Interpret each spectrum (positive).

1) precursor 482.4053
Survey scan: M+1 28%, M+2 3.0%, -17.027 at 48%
283.176:100[C12H27O7+] 89.060:98 133.086:51 177.113:18 195.123:4[C8H19O5+]
ID: Likely formula C25H52O7 ([M+NH4]+, ion C25H56NO7+). Likely class: Organooxygen compounds. Retention 682 s. Collision energy 35.
Candidates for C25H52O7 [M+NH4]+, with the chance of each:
- 0.28 CCCCCCCCCCCCCOCCOCCOCCOCCOCCOCCO
- 0.06 CCCCCCCCCCCC(C)OCCOCCOCCOCCOCCOCCO (in silico)
- 0.66 other

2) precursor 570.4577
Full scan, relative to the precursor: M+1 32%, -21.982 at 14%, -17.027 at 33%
89.060:100[C4H9O2+] 371.229:94[C16H35O9+] 133.086:63[C6H13O3+] 177.113:20[C8H17O4+] 570.460:11[C29H64NO9+ (precursor)] 87.044:5[C4H7O2+] 283.176:5[C12H27O7+] 327.203:5[C14H31O8+]
ID: Likely formula C29H60O9 ([M+NH4]+, ion C29H64NO9+). Likely class: Organooxygen compounds. Retention 683 s. Collision energy 35.
Candidates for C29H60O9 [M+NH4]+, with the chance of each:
- 0.26 CCCCCCCCCCCC(C)OCCOCCOCCOCCOCCOCCOCCOCCO
- 0.14 CCCCCCCCCCCCCOCCOCCOCCOCCOCCOCCOCCOCCO
- 0.04 CCCCCCCCCCC(CC)OCCOCCOCCOCCOCCOCCOCCOCCO (in silico)
- 0.03 CCCCCCC(CCCCCC)OCCOCCOCCOCCOCCOCCOCCOCCO (in silico)
- 0.53 other

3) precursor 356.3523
338.343:100[C22H44NO+] 69.070:39[C5H9+] 83.086:34[C6H11+] 321.317:31[C22H41O+] 97.102:26[C7H13+] 57.070:24[C4H9+] 81.070:19[C6H9+] 95.086:19[C7H11+] 310.311:18[C20H40NO+] 303.306:17[C22H39+]
ID: Likely formula C22H45NO2 ([M+H]+, ion C22H46NO2+). Likely class: Fatty Acyls. Retention 685 s. Collision energy 35.

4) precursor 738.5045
549.490:100[C35H65O4+] 164.009:25[C2H8NNaO4P+] 120.967:23 738.507:21[C39H74NNaO8P+ (precursor)] 95.086:15[C7H11+] 81.070:14[C6H9+] 597.488:12[C37H66NaO4+] 83.086:10[C6H11+] 69.070:10[C5H9+] 67.055:9[C5H7+]
ID: Likely formula C39H74NO8P ([M+Na]+, ion C39H74NNaO8P+). Likely class: Glycerophospholipids. Retention 697 s. Collision energy 35.

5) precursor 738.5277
549.490:100[C35H65O4+] 164.009:27 120.967:25 81.070:14[C6H9+] 95.086:13[C7H11+] 597.488:12[C32H70O7P+] 575.506:10[C37H67O4+] 69.070:10[C5H9+] 695.465:9 83.086:9[C6H11+]
ID: Likely formula C38H73O10P ([M+NH4]+, ion C38H77NO10P+). Likely class: Glycerophospholipids. Retention 700 s. Collision energy 35.

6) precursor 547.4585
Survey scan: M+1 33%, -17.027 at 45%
530.434:100[C32H56N3O3+] 292.203:21[C16H26N3O2+] 81.070:8[C6H9+] 209.129:8[C11H17N2O2+] 512.423:6[C32H54N3O2+] 83.086:6[C6H11+] 95.086:6[C7H11+] 69.070:6[C5H9+] 67.054:5[C5H7+] 121.101:5[C9H13+]
ID: Ion formula probably C32H59N4O3+. Retention 701 s. Collision energy 35.

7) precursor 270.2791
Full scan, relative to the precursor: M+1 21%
270.280:100[C17H36NO+ (precursor)] 69.070:18[C5H9+] 70.066:14[C4H8N+] 84.081:12[C5H10N+] 55.054:11[C4H7+] 57.070:9[C4H9+] 83.086:9[C6H11+] 252.269:5[C17H34N+] 97.102:4[C7H13+] 84.960:4
ID: The ion is C17H36NO+. Retention 708 s. Collision energy 35.

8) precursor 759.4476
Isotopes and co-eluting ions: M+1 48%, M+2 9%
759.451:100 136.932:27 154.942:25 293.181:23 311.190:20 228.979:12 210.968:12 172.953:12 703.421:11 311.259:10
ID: No annotation. Retention 720 s. Collision energy 35.

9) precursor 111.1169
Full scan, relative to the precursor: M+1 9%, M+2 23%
69.070:100[C5H9+] 55.055:45[C4H7+] 81.962:28
ID: The ion is C8H15+. Retention 759 s. Collision energy 35.
Candidates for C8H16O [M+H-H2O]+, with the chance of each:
- 0.08 Octanal, CCCCCCCC=O
- 0.08 1-Octen-3-ol, C=CC(O)CCCCC
- 0.07 2-Octanone, CCCCCCC(C)=O
- 0.77 other

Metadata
Organism or sample type: Vibrio cholerae
Instrument: Thermo Fusion Orbitrap
Sample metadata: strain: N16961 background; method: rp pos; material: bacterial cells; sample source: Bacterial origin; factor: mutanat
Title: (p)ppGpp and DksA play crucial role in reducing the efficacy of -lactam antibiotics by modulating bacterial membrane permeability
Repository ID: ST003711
